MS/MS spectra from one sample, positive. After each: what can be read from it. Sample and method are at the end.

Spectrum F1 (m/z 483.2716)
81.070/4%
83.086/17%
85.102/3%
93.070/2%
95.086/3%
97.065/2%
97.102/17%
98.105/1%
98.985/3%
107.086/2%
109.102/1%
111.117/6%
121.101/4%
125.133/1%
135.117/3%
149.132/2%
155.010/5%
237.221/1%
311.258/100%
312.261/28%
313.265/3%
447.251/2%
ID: C22H44O9P+; most likely C22H43O9P as [M+H]+. No structure assigned. Class: Glycerophospholipids. (p = 0.97). RT 5.2 min.
Fragment ions: 83.086 C6H11+; 97.102 C7H13+; 111.117 C8H15+; 155.010 C3H8O5P+; 311.258 C19H35O3+

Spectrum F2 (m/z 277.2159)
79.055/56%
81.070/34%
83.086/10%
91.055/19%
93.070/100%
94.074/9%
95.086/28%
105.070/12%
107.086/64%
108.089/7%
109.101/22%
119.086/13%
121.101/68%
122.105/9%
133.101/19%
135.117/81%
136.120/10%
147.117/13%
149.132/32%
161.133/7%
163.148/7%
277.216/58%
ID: Composition C18H29O2+; not identified further. (p = 1.00). RT 5.1 min.
Fragment ions: 79.055 C6H7+; 81.070 C6H9+; 83.086 C6H11+; 91.055 C7H7+; 93.070 C7H9+; 95.086 C7H11+; 105.070 C8H9+; 107.086 C8H11+; 109.101 C8H13+; 119.086 C9H11+; 133.101 C10H13+; 135.117 C10H15+; 147.117 C11H15+; 149.132 C11H17+; 161.133 C12H17+; 163.148 C12H19+; 277.216 C18H29O2+ (precursor)

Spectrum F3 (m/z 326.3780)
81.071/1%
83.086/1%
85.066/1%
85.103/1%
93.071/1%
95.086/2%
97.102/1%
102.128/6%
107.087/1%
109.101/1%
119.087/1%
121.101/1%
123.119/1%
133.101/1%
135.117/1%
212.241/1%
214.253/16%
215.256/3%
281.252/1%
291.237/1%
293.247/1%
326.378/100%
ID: Composition C22H48N+; not identified further. Class: Organonitrogen compounds. (p = 0.95). RT 5.4 min.
Fragment ions: 83.086 C6H11+; 97.102 C7H13+; 102.128 C6H16N+; 214.253 C14H32N+; 326.378 C22H48N+ (precursor)

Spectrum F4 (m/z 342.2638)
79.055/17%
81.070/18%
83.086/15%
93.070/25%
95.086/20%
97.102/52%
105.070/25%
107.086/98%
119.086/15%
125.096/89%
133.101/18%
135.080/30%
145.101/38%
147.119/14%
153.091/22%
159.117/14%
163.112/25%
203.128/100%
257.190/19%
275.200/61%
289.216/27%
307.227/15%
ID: Composition C19H36NO4+; not identified further. (p = 0.98). RT 5.1 min.
Fragment ions: 79.055 C6H7+; 81.070 C6H9+; 83.086 C6H11+; 93.070 C7H9+; 95.086 C7H11+; 97.102 C7H13+; 105.070 C8H9+; 107.086 C8H11+; 119.086 C9H11+; 125.096 C8H13O+; 133.101 C10H13+; 135.080 C9H11O+; 145.101 C11H13+; 153.091 C9H13O2+; 159.117 C12H15+; 163.112 C11H15O+; 203.128 C10H19O4+; 257.190 C18H25O+ (loss of CH11NO3); 275.200 C18H27O2+ (loss of CH9NO2); 289.216 C19H29O2+ (loss of 2 H2O + NH3); 307.227 C19H31O3+ (loss of H2O + NH3)

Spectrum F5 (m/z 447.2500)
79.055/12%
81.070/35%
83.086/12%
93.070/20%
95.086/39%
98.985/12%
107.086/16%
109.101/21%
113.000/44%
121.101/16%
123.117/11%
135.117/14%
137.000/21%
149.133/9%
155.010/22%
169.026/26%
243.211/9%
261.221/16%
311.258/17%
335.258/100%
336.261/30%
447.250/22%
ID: C22H40O7P+; most likely C22H39O7P as [M+H]+. No structure assigned. Class: Glycerophospholipids. (p = 0.97). RT 5.2 min.
Fragment ions: 79.055 C6H7+; 81.070 C6H9+; 83.086 C6H11+; 93.070 C7H9+; 95.086 C7H11+; 98.985 H4O4P+; 107.086 C8H11+; 109.101 C8H13+; 113.000 CH6O4P+; 123.117 C9H15+; 135.117 C10H15+; 137.000 C3H6O4P+; 149.133 C11H17+; 155.010 C3H8O5P+; 169.026 C4H10O5P+; 243.211 C18H27+; 261.221 C18H29O+; 311.258 C19H35O3+; 335.258 C21H35O3+; 447.250 C22H40O7P+ (precursor)
Structure candidates for C22H39O7P [M+H]+, most likely first: CCC=CCC=CCC=CCCCCCCCC(=O)OCC(O)COP(=O)(O)OC (in silico) (0.11); CCC=CCC=CCC=CCCCCCCCC(=O)OC(CO)COP(=O)(O)OC (in silico) (0.04); none of these (0.85)

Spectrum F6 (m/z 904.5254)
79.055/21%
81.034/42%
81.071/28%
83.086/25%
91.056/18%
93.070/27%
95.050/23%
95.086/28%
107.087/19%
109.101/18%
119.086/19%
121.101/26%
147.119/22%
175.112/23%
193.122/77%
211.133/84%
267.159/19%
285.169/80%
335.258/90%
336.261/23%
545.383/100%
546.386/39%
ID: C45H78NO17+; most likely C45H74O17 as [M+NH4]+. No structure assigned. (p = 0.95). RT 5.2 min.
Fragment ions: 79.055 C6H7+; 81.034 C5H5O+; 81.071 C6H9+; 83.086 C6H11+; 93.070 C7H9+; 95.050 C6H7O+; 95.086 C7H11+; 109.101 C8H13+; 119.086 C9H11+; 175.112 C12H15O+; 193.122 C12H17O2+; 211.133 C12H19O3+; 267.159 C15H23O4+; 285.169 C15H25O5+; 335.258 C21H35O3+; 545.383 C33H53O6+

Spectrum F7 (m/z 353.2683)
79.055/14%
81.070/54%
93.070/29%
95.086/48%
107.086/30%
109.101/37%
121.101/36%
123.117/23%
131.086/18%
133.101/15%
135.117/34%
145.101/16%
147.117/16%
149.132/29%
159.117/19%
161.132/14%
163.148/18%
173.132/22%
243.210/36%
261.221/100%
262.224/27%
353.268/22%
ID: Composition C21H37O4+; not identified further. Class: Fatty Acyls. (p = 1.00). RT 5.1 min.
Fragment ions: 79.055 C6H7+; 81.070 C6H9+; 93.070 C7H9+; 95.086 C7H11+; 107.086 C8H11+; 109.101 C8H13+; 123.117 C9H15+; 131.086 C10H11+; 133.101 C10H13+; 135.117 C10H15+; 145.101 C11H13+; 147.117 C11H15+; 149.132 C11H17+; 159.117 C12H15+; 161.132 C12H17+; 163.148 C12H19+; 173.132 C13H17+; 243.210 C18H27+; 261.221 C18H29O+ (loss of C3H8O3); 353.268 C21H37O4+ (precursor)

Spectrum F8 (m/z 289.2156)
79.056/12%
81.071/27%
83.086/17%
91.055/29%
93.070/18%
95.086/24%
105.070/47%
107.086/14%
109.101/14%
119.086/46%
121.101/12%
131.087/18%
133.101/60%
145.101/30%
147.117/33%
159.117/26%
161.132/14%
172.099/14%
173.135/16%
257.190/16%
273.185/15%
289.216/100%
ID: Composition C19H29O2+; not identified further. (p = 1.00) Co-elutes with F4, which gives this ion as a fragment: possibly formed in the source. RT 5.1 min.
Fragment ions: 83.086 C6H11+; 91.055 C7H7+; 93.070 C7H9+; 95.086 C7H11+; 105.070 C8H9+; 107.086 C8H11+; 109.101 C8H13+; 119.086 C9H11+; 133.101 C10H13+; 145.101 C11H13+; 147.117 C11H15+; 159.117 C12H15+; 161.132 C12H17+; 257.190 C18H25O+ (loss of CH4O); 273.185 C18H25O2+ (loss of CH4); 289.216 C19H29O2+ (precursor)

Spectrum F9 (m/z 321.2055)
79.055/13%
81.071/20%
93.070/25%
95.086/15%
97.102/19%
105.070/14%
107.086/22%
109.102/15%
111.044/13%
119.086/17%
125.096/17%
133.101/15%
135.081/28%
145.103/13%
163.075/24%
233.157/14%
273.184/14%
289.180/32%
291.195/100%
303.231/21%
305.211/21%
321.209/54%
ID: Composition C19H29O4+; not identified further. (p = 1.00). RT 5.3 min.
Fragment ions: 79.055 C6H7+; 81.071 C6H9+; 93.070 C7H9+; 95.086 C7H11+; 97.102 C7H13+; 105.070 C8H9+; 107.086 C8H11+; 109.102 C8H13+; 111.044 C6H7O2+; 119.086 C9H11+; 125.096 C8H13O+; 133.101 C10H13+; 135.081 C9H11O+; 163.075 C10H11O2+; 273.184 C18H25O2+ (loss of CH4O2); 289.180 C18H25O3+ (loss of CH4O); 291.195 C18H27O3+ (loss of CH2O); 321.209 C19H29O4+ (precursor)

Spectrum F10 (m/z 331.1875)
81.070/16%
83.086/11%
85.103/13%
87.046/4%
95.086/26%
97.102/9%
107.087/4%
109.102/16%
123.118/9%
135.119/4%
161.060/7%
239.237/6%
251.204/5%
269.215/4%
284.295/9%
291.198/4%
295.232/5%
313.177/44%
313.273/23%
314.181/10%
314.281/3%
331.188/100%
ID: C18H28NaO4+; most likely C18H28O4 as [M+Na]+. No structure assigned. (p = 0.96). RT 5.1 min.
Fragment ions: 81.070 C6H9+; 83.086 C6H11+; 95.086 C7H11+; 97.102 C7H13+; 109.102 C8H13+; 161.060 C10H9O2+; 291.198 C18H27O3+ (loss of HNaO); 313.177 C18H26NaO3+ (loss of H2O); 331.188 C18H28NaO4+ (precursor)

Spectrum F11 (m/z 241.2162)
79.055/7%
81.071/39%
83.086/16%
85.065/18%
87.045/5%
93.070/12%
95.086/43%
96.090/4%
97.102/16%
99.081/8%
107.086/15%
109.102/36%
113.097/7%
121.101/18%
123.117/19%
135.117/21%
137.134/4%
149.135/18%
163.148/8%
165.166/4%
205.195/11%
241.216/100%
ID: Composition C15H29O2+; not identified further. (p = 1.00). RT 5.3 min.
Fragment ions: 79.055 C6H7+; 81.071 C6H9+; 83.086 C6H11+; 85.065 C5H9O+; 87.045 C4H7O2+; 93.070 C7H9+; 95.086 C7H11+; 97.102 C7H13+; 99.081 C6H11O+; 107.086 C8H11+; 109.102 C8H13+; 113.097 C7H13O+; 123.117 C9H15+; 163.148 C12H19+ (loss of C3H10O2); 205.195 C15H25+ (loss of 2 H2O); 241.216 C15H29O2+ (precursor)

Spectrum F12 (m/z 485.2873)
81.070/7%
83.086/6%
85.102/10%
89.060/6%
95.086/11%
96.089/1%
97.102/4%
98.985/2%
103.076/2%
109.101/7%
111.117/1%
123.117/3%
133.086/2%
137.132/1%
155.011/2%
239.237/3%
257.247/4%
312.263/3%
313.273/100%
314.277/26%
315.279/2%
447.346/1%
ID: Tentative: LPG 16:0 (C22H45O9P, [M+H]+). The spectrum gives chain length, not branching or attachment site. Class: lysophosphatidylglycerol. RT 5.3 min.
Fragment ions: 109.101 C8H13+; 155.011 C3H8O5P+; 239.237 C16H31O+; 257.247 C16H33O2+; 313.273 C19H37O3+

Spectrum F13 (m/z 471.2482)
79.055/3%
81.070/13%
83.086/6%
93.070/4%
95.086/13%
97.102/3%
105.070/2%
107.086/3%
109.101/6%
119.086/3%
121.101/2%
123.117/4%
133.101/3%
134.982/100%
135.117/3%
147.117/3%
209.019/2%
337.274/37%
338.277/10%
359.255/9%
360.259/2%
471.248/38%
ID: C22H41NaO7P+; most likely C22H41O7P as [M+Na]+. No structure assigned. Class: Glycerophospholipids. (p = 0.94). RT 5.4 min.
Fragment ions: 81.070 C6H9+; 83.086 C6H11+; 93.070 C7H9+; 95.086 C7H11+; 109.101 C8H13+; 134.982 CH5NaO4P+; 359.255 C21H36NaO3+; 471.248 C22H41NaO7P+ (precursor)
Structure candidates for C22H41O7P [M+Na]+, most likely first: CCCCCC=CCC=CCCCCCCCC(=O)OCC(O)COP(=O)(O)OC (0.43); CCCCCC=CCC=CCCCCCCCC(=O)OC(CO)COP(=O)(O)OC (in silico) (0.06); none of these (0.51)

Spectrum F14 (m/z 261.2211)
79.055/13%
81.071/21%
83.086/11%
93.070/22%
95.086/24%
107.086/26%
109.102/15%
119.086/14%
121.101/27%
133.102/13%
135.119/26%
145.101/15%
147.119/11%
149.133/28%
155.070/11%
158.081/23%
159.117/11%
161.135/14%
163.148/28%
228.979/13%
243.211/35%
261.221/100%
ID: Composition C18H29O+; not identified further. Class: Fatty Acyls. (p = 1.00). RT 5.2 min.
Fragment ions: 79.055 C6H7+; 83.086 C6H11+; 93.070 C7H9+; 95.086 C7H11+; 107.086 C8H11+; 109.102 C8H13+; 119.086 C9H11+; 133.102 C10H13+; 145.101 C11H13+; 149.133 C11H17+; 159.117 C12H15+; 163.148 C12H19+ (loss of C6H10O); 243.211 C18H27+ (loss of H2O); 261.221 C18H29O+ (precursor)

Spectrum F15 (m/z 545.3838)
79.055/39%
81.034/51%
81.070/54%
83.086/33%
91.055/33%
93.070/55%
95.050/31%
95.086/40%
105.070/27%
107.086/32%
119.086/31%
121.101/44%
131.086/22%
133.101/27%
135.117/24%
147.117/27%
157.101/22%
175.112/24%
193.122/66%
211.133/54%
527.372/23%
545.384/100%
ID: Composition C33H53O6+; not identified further. (p = 0.94). RT 5.4 min.
Fragment ions: 79.055 C6H7+; 81.034 C5H5O+; 81.070 C6H9+; 83.086 C6H11+; 91.055 C7H7+; 93.070 C7H9+; 95.050 C6H7O+; 95.086 C7H11+; 105.070 C8H9+; 107.086 C8H11+; 119.086 C9H11+; 131.086 C10H11+; 133.101 C10H13+; 135.117 C10H15+; 147.117 C11H15+; 157.101 C12H13+; 175.112 C12H15O+; 193.122 C12H17O2+; 211.133 C12H19O3+; 527.372 C33H51O5+ (loss of H2O); 545.384 C33H53O6+ (precursor)

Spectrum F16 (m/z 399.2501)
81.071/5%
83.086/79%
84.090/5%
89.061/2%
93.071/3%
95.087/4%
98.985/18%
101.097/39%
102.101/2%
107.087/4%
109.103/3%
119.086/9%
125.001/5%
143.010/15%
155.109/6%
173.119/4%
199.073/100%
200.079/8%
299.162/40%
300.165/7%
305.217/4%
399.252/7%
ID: Formula C18H39O7P, ion [M+H]+. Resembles Tri(butoxyethyl)phosphate (CCCCOCCOP(=O)(OCCOCCCC)OCCOCCCC) but not peak for peak; possibly an isomer. Belongs to Organic phosphoric acids and derivatives. RT 5.3 min.
Fragment ions: 83.086 C6H11+; 98.985 H4O4P+; 101.097 C6H13O+; 143.010 C2H8O5P+; 199.073 C6H16O5P+; 299.162 C12H28O6P+; 399.252 C18H40O7P+ (precursor)

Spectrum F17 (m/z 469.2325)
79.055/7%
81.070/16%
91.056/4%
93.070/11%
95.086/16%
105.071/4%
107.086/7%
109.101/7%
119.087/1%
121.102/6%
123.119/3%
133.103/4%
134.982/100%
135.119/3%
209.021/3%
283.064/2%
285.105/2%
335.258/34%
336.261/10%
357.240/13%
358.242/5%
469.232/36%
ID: C22H39NaO7P+; most likely C22H39O7P as [M+Na]+. No structure assigned. (p = 0.98). RT 5.2 min.
Fragment ions: 79.055 C6H7+; 81.070 C6H9+; 93.070 C7H9+; 95.086 C7H11+; 107.086 C8H11+; 109.101 C8H13+; 134.982 CH5NaO4P+; 469.232 C22H39NaO7P+ (precursor)

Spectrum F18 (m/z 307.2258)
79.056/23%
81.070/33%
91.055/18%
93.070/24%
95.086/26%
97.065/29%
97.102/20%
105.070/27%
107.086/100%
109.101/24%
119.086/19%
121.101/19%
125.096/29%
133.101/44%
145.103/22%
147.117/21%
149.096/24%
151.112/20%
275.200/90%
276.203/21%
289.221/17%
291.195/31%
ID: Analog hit: FA 18:2;O3 | [M+H-2H2O]+ | delta +14.0157 | +CH2. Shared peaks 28, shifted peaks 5. That gives C19H31O3+. Suggests one more CH2 (methylated form or homolog). The formula is firmer than the structure. RT 5.1 min.
Fragment ions: 81.070 C6H9+; 91.055 C7H7+; 93.070 C7H9+; 95.086 C7H11+; 97.065 C6H9O+; 97.102 C7H13+; 105.070 C8H9+; 107.086 C8H11+; 109.101 C8H13+; 119.086 C9H11+; 125.096 C8H13O+; 133.101 C10H13+; 147.117 C11H15+; 149.096 C10H13O+; 151.112 C10H15O+; 275.200 C18H27O2+ (loss of CH4O)

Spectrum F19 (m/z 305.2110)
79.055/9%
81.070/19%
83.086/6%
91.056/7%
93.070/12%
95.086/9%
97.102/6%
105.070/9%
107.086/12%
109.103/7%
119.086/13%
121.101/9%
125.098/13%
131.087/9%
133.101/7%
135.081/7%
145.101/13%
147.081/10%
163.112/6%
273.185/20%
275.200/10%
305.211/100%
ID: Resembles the [M+H-H2O]+ spectrum of FA 18:3;O2 (m/z 293.2111); the precursor differs by +C. (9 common, 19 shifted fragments) Ion formula C19H29O3+. The formula is firmer than the structure. RT 5.4 min.
Fragment ions: 79.055 C6H7+; 81.070 C6H9+; 83.086 C6H11+; 93.070 C7H9+; 95.086 C7H11+; 97.102 C7H13+; 105.070 C8H9+; 107.086 C8H11+; 119.086 C9H11+; 133.101 C10H13+; 135.081 C9H11O+; 145.101 C11H13+; 147.081 C10H11O+; 163.112 C11H15O+; 275.200 C18H27O2+ (loss of CH2O); 305.211 C19H29O3+ (precursor)

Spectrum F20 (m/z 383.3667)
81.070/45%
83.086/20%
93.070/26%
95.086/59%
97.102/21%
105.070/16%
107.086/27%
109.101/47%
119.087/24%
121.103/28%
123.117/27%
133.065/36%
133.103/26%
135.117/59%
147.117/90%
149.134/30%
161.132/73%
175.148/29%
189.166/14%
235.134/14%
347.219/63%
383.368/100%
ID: Composition C28H47+; not identified further. Class: Steroids and steroid derivatives. (p = 1.00). RT 5.3 min.
Fragment ions: 81.070 C6H9+; 83.086 C6H11+; 93.070 C7H9+; 95.086 C7H11+; 97.102 C7H13+; 105.070 C8H9+; 107.086 C8H11+; 109.101 C8H13+; 123.117 C9H15+; 135.117 C10H15+; 147.117 C11H15+; 161.132 C12H17+; 175.148 C13H19+; 383.368 C28H47+ (precursor)

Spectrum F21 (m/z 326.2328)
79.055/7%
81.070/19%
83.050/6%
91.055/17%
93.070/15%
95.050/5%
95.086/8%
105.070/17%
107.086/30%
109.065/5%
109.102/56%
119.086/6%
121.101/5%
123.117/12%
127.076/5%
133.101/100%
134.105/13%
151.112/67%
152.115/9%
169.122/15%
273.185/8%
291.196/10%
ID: C18H32NO4+; most likely C18H28O4 as [M+NH4]+. No structure assigned. (p = 0.97). RT 5.2 min.
Fragment ions: 79.055 C6H7+; 81.070 C6H9+; 83.050 C5H7O+; 91.055 C7H7+; 93.070 C7H9+; 95.050 C6H7O+; 95.086 C7H11+; 105.070 C8H9+; 107.086 C8H11+; 109.065 C7H9O+; 109.102 C8H13+; 119.086 C9H11+; 123.117 C9H15+; 127.076 C7H11O2+; 133.101 C10H13+; 151.112 C10H15O+; 169.122 C10H17O2+; 273.185 C18H25O2+ (loss of 2 H2O + NH3); 291.196 C18H27O3+ (loss of H2O + NH3)

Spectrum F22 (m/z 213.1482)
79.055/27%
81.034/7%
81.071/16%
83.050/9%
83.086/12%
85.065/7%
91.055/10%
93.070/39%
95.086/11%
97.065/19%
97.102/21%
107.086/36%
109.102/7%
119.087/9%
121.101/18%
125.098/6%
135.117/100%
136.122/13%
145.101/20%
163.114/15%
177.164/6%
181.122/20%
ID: Composition C12H21O3+; not identified further. (p = 1.00). RT 5.3 min.
Fragment ions: 79.055 C6H7+; 81.034 C5H5O+; 81.071 C6H9+; 83.050 C5H7O+; 83.086 C6H11+; 85.065 C5H9O+; 91.055 C7H7+; 93.070 C7H9+; 95.086 C7H11+; 97.065 C6H9O+; 97.102 C7H13+; 107.086 C8H11+; 109.102 C8H13+; 135.117 C10H15+ (loss of C2H6O3); 145.101 C11H13+ (loss of CH8O3); 181.122 C11H17O2+ (loss of CH4O)

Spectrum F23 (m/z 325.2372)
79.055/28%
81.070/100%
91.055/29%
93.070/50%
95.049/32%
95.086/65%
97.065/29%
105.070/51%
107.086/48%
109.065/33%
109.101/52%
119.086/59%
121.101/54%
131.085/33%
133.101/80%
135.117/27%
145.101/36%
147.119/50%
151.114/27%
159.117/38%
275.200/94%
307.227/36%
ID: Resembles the [M+H-H2O]+ spectrum of FA 18:2;O3 (m/z 311.2217); the precursor differs by +CH2. (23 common, 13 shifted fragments) Ion formula C19H33O4+. Probably one more CH2 (methylated form or homolog); the site is not known. Treat the relationship as a lead only. RT 5.2 min.
Fragment ions: 79.055 C6H7+; 81.070 C6H9+; 91.055 C7H7+; 93.070 C7H9+; 95.049 C6H7O+; 95.086 C7H11+; 97.065 C6H9O+; 105.070 C8H9+; 107.086 C8H11+; 109.065 C7H9O+; 109.101 C8H13+; 119.086 C9H11+; 131.085 C10H11+; 133.101 C10H13+; 135.117 C10H15+; 145.101 C11H13+; 159.117 C12H15+; 275.200 C18H27O2+ (loss of CH6O2); 307.227 C19H31O3+ (loss of H2O)

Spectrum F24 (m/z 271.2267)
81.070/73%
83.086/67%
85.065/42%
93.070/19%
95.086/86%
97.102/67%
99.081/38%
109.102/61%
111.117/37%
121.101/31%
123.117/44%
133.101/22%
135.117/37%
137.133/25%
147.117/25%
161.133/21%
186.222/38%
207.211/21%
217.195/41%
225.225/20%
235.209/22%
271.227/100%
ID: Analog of 12-Hydroxy lauric acid (O=C(O)CCCCCCCCCCCO); mass difference +54.0470, +C4H6. 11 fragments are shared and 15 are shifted. Likely C16H30O3, observed as [M+H]+. The link is tentative. RT 5.3 min.
Fragment ions: 81.070 C6H9+; 83.086 C6H11+; 85.065 C5H9O+; 93.070 C7H9+; 95.086 C7H11+; 97.102 C7H13+; 99.081 C6H11O+; 109.102 C8H13+; 111.117 C8H15+; 123.117 C9H15+; 133.101 C10H13+; 135.117 C10H15+; 137.133 C10H17+; 147.117 C11H15+; 217.195 C16H25+ (loss of 3 H2O); 271.227 C16H31O3+ (precursor)

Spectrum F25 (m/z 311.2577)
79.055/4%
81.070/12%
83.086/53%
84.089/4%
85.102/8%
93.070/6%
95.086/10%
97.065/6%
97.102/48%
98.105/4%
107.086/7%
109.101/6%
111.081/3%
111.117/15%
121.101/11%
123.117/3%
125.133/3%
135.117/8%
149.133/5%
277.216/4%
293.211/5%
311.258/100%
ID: Composition C19H35O3+; not identified further. Class: Glycerolipids. (p = 1.00). RT 5.2 min.
Fragment ions: 79.055 C6H7+; 81.070 C6H9+; 83.086 C6H11+; 85.102 C6H13+; 93.070 C7H9+; 95.086 C7H11+; 97.065 C6H9O+; 97.102 C7H13+; 107.086 C8H11+; 109.101 C8H13+; 111.081 C7H11O+; 111.117 C8H15+; 123.117 C9H15+; 125.133 C9H17+; 135.117 C10H15+; 149.133 C11H17+; 277.216 C18H29O2+ (loss of CH6O); 311.258 C19H35O3+ (precursor)

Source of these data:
Sample origin: Zea mays
MS platform: Q-Exactive
Study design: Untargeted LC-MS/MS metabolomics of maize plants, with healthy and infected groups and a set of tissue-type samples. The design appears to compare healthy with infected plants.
Sample metadata: method: Q-Exactive LC-MS/MS; health: healthy
Title: 3D-Maize I
